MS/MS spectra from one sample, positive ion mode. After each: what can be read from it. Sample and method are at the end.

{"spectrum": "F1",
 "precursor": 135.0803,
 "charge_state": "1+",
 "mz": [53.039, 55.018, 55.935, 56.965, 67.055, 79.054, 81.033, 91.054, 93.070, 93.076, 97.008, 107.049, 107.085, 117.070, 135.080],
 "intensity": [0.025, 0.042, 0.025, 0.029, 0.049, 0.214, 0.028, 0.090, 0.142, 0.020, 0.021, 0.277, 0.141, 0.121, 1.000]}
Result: Peaks explained: 107.085 C8H11+, 107.049 C7H7O+, 93.070 C7H9+, 79.054 C6H7+. The ion is C9H11O+. Elutes at 185 s.
Ranked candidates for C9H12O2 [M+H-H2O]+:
  3a-hydroxy-5,6,7,7a-tetrahydro-4H-inden-1-one, O=C1C=CC2(O)CCCCC12: 0.05
  7-hydroxy-3a,4,5,6,7,7a-hexahydroinden-1-one, O=C1C=CC2CCCC(O)C12: 0.03
  3-(cyclohexen-1-yl)prop-2-enoic acid, O=C(O)C=CC1=CCCCC1: 0.03
  not listed: 0.89

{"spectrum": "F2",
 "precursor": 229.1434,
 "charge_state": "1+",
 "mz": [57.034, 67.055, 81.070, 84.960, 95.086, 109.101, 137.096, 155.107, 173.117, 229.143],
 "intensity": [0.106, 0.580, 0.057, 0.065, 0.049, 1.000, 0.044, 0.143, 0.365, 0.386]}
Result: Fragments: 109.101 C8H13+, 67.055 C5H7+. Likely formula C12H20O4 ([M+H]+, ion C12H21O4+). Elutes at 187 s.

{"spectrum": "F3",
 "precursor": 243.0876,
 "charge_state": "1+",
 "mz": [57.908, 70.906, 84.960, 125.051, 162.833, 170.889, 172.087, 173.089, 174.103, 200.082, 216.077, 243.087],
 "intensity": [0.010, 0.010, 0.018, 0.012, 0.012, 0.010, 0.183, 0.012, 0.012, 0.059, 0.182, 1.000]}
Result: Peaks explained: 216.077 C11H10N3O2+, 172.087 C10H10N3+. lumichrome, Cc1cc2nc3[nH]c(=O)[nH]c(=O)c3nc2cc1C; C12H10N4O2, [M+H]+. No standard was run. Likely class: Pteridines and derivatives. Elutes at 192 s.
Ranked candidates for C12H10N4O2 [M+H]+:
  lumichrome, Cc1cc2nc3[nH]c(=O)[nH]c(=O)c3nc2cc1C: 0.92
  not listed: 0.08

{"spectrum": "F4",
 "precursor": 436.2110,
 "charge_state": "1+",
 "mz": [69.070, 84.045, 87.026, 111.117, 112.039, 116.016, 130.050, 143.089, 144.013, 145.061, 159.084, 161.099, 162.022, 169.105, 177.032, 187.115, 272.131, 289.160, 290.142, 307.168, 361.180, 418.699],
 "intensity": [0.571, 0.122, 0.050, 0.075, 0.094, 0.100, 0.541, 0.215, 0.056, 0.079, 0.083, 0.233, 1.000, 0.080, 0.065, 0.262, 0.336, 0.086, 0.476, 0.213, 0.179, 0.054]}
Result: Fragment formulas: 290.142 C13H24NO4S+, 162.022 C5H8NO3S+, 130.050 C5H8NO3+, 69.070 C5H9+. Likely formula C18H33N3O7S ([M+H]+, ion C18H34N3O7S+). Likely class: Carboxylic acids and derivatives. Elutes at 194 s.

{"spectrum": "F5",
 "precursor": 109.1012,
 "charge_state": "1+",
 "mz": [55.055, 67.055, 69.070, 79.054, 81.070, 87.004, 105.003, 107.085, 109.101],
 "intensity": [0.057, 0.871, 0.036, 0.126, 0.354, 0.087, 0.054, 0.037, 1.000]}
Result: Fragment formulas: 81.070 C6H9+, 79.054 C6H7+, 69.070 C5H9+, 67.055 C5H7+, 55.055 C4H7+. The ion is C8H13+. Elutes at 194 s.

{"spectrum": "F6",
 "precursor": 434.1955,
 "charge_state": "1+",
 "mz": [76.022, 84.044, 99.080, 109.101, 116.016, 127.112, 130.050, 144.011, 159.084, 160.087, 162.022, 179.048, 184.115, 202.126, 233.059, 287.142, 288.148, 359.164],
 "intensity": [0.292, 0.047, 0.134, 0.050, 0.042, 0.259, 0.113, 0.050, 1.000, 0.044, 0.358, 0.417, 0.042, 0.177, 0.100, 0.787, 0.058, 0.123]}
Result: Likely formula C18H31N3O7S ([M+H]+, ion C18H32N3O7S+). Likely class: Carboxylic acids and derivatives. Elutes at 195 s.
Ranked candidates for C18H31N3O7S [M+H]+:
  CCCCCC(=O)CCSCC(NC(=O)CCC(N)C(=O)O)C(=O)NCC(=O)O (in silico): 0.21
  not listed: 0.79

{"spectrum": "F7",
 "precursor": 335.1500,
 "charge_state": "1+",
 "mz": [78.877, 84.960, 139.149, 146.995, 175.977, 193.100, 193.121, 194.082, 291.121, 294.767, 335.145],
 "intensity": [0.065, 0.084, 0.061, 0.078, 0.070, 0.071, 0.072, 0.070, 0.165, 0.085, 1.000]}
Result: Not annotated. Elutes at 201 s.

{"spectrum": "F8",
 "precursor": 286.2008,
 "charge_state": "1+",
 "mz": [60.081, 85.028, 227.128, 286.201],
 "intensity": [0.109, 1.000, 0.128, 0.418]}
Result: Assigned ions: 227.128 C12H19O4+, 85.028 C4H5O2+. The ion is C15H28NO4+. Likely class: Fatty Acyls. Elutes at 204 s.

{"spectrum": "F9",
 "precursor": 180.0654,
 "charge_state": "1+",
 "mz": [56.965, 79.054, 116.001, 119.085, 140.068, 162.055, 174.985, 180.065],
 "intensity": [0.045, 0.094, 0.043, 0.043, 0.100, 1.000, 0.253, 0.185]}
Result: Main product ions: 162.055 C9H8NO2+, 79.054 C6H7+. The ion is C9H10NO3+. Elutes at 214 s.
Ranked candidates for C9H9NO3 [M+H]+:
  O=C(O)c1cc2c(nc1O)CCC2: 0.10
  7-(hydroxymethyl)-4-methyl-1H-furo[3,4-c]pyridin-3-one, Cc1ncc(CO)c2c1C(=O)OC2: 0.03
  not listed: 0.87

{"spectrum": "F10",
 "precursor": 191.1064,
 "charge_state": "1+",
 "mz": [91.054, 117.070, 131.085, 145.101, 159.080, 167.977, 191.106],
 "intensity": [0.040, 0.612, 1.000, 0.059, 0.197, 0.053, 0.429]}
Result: Peaks explained: 159.080 C11H11O+, 145.101 C11H13+, 131.085 C10H11+, 117.070 C9H9+. The ion is C12H15O2+. Elutes at 214 s.

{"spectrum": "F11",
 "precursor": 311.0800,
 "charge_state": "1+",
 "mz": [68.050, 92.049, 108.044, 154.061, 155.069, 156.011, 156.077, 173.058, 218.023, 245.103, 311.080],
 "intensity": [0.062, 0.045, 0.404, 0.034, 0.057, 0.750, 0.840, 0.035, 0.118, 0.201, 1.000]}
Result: Peaks explained: 245.103 C12H13N4O2+, 156.077 C6H10N3O2+, 156.011 C6H6NO2S+, 108.044 C6H6NO+. [M+H]+ of Sulfadimethoxine (C12H14N4O4S); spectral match. COc1cc(NS(=O)(=O)c2ccc(N)cc2)nc(OC)n1 The isomer Sulfadoxine (COc1ncnc(NS(=O)(=O)c2ccc(N)cc2)c1OC) fits about as well. Belongs to Benzene and substituted derivatives. Elutes at 215 s.

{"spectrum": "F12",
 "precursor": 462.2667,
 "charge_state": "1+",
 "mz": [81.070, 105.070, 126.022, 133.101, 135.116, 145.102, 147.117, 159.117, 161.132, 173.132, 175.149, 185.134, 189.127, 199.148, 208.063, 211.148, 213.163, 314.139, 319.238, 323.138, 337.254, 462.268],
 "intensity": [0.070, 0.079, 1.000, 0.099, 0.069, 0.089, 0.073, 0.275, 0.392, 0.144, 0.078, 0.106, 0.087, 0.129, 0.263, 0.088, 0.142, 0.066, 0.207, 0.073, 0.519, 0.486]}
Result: Fragments: 337.254 C24H33O+, 208.063 C7H14NO4S+, 173.132 C13H17+, 161.132 C12H17+, 159.117 C12H15+, 126.022 C2H8NO3S+. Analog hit: taurohyocholic acid | CC(CCC(=O)NCCS(=O)(=O)O)C1CCC2C3C(O)C(O)C4CC(O)CCC4(C)C3CCC12C | [M+H-2H2O]+ | delta -18.0106 | -H2O. Ion formula C26H40NO4S+. The scaffold is a hypothesis. Elutes at 220 s.

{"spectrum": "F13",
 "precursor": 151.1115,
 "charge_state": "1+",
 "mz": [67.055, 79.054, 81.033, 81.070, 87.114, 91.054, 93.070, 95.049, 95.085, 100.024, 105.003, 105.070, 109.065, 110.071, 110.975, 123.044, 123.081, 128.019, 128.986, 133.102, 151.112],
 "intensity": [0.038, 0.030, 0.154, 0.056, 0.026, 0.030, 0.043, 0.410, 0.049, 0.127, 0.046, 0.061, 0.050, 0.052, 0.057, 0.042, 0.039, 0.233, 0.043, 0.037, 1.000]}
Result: Assigned ions: 95.049 C6H7O+, 81.033 C5H5O+. The ion is C10H15O+. Elutes at 225 s.
Ranked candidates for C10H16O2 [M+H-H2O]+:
  (5-pentylfuran-2-yl)methanol, CCCCCc1ccc(CO)o1: 0.05
  Jasmine lactone, CCC=CCC1CCCC(=O)O1: 0.05
  4,5-Epoxy-(E)-2-decenal, CCCCCC1OC1C=CC=O: 0.03
  not listed: 0.87

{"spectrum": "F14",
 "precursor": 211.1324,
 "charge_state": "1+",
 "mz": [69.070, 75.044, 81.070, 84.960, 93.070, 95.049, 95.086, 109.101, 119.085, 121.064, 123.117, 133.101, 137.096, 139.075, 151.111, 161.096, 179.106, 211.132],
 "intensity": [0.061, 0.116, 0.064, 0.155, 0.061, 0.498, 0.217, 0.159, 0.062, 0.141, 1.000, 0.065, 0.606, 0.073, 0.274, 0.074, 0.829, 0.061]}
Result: Peaks explained: 179.106 C11H15O2+, 137.096 C9H13O+, 123.117 C9H15+, 95.049 C6H7O+. The ion is C12H19O3+. Elutes at 231 s.

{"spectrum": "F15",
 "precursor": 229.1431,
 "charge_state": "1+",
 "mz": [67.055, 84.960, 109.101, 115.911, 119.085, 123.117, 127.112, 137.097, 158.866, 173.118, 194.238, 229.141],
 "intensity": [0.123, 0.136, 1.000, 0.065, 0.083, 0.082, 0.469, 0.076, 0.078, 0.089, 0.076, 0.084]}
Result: Assigned ions: 127.112 C8H15O+, 109.101 C8H13+. Likely formula C12H20O4 ([M+H]+, ion C12H21O4+). Likely class: Keto acids and derivatives. Elutes at 231 s.

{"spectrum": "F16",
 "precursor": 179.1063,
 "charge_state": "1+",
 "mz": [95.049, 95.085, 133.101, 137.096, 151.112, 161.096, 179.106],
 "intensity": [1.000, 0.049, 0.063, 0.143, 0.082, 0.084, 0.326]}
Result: The ion is C11H15O2+. Elutes at 232 s.

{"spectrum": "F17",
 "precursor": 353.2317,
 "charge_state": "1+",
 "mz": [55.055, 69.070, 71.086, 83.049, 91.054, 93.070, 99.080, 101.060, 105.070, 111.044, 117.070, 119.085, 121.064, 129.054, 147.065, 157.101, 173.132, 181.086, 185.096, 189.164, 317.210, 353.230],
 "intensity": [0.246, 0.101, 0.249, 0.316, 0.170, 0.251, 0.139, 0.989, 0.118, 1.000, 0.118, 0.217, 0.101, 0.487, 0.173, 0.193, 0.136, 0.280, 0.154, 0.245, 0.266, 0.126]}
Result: The ion is C20H33O5+. Elutes at 232 s.

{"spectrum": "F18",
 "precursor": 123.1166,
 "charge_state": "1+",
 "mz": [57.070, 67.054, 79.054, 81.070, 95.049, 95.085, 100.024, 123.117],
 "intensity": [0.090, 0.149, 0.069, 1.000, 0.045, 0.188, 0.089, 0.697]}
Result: Peaks explained: 95.085 C7H11+, 81.070 C6H9+. The ion is C9H15+. Elutes at 232 s.

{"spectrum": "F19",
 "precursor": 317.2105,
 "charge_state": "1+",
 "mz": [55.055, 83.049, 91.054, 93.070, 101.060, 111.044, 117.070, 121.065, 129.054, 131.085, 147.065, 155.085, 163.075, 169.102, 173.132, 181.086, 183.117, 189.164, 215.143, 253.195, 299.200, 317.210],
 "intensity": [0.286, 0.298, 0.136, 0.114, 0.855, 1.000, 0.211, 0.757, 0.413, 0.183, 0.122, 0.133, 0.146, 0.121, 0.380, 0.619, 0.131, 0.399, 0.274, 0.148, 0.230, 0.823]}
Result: Fragment formulas: 121.065 C8H9O+, 111.044 C6H7O2+, 101.060 C5H9O2+. The ion is C20H29O3+. Elutes at 233 s.

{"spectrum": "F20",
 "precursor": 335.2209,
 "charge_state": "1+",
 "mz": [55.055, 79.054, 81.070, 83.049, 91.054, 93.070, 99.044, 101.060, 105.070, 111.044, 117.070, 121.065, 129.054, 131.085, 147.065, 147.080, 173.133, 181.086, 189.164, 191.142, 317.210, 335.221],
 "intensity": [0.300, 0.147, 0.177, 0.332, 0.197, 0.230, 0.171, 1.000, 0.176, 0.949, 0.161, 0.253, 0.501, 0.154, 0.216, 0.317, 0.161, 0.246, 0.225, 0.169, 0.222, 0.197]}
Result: Peaks explained: 129.054 C6H9O3+, 111.044 C6H7O2+, 101.060 C5H9O2+, 83.049 C5H7O+. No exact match. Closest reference: a known compound, CCC=CCC(O)C=CC1C(O)CC2OC(=CCCCC(=O)O)CC21 ([M+H]+ 351.2166), shifted by -15.9949 (-O). Ion C20H31O4+, neutral C20H30O4. The link is tentative. Elutes at 233 s.

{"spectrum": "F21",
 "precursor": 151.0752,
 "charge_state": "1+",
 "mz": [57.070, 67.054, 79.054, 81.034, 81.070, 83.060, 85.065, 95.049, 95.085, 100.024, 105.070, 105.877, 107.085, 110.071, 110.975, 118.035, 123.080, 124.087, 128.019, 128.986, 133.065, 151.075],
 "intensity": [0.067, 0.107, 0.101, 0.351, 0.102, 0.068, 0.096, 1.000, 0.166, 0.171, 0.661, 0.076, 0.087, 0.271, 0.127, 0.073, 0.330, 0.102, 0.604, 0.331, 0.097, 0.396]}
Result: Fragment formulas: 123.080 C8H11O+, 105.070 C8H9+, 95.085 C7H11+, 95.049 C6H7O+, 81.034 C5H5O+, 67.054 C5H7+. The ion is C9H11O2+. Elutes at 237 s.

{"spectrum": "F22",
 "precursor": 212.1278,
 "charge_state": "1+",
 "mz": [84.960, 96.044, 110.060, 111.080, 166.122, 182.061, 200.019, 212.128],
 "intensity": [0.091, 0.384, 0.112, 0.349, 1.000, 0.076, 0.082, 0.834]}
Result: Fragment formulas: 166.122 C10H16NO+, 96.044 C5H6NO+. The ion is C11H18NO3+. Elutes at 243 s.

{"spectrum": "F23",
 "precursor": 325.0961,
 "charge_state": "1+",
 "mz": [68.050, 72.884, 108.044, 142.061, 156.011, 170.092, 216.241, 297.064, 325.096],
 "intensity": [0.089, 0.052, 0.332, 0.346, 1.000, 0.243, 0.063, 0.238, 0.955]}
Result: Assigned ions: 156.011 C6H6NO2S+, 142.061 C5H8N3O2+. Likely formula C13H16N4O4S ([M+H]+, ion C13H17N4O4S+). Likely class: Benzene and substituted derivatives. Elutes at 244 s.
Ranked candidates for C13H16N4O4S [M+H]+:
  CCOc1nc(NS(=O)(=O)c2ccc(N)cc2)cc(OC)n1 (in silico): 0.09
  CCOc1cc(NS(=O)(=O)c2ccc(N)cc2)nc(OC)n1 (in silico): 0.05
  CCOc1cc(OC)nc(NS(=O)(=O)c2ccc(N)cc2)n1 (in silico): 0.03
  not listed: 0.83

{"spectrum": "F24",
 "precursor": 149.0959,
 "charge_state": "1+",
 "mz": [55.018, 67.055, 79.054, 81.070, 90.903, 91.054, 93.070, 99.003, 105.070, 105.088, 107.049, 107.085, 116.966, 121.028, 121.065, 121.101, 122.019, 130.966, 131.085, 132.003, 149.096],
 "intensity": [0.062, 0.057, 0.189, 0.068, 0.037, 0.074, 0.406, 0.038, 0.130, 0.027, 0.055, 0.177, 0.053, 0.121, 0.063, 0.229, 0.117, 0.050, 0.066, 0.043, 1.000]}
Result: Assigned ions: 121.101 C9H13+, 93.070 C7H9+. The ion is C10H13O+. Elutes at 246 s.

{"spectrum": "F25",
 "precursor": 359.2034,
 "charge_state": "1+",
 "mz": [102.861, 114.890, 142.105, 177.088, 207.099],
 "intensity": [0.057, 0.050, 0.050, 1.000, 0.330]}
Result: Unknown. Elutes at 248 s.

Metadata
Organism or sample type: Mus musculus
Mass spectrometer: Q Exactive
Preparation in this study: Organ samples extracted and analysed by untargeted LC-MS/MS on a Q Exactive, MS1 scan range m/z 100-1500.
Run details: sex: female; material: trachea
Project: ABX 3D Mouse Plates 22-28
Tags: 3DMouse
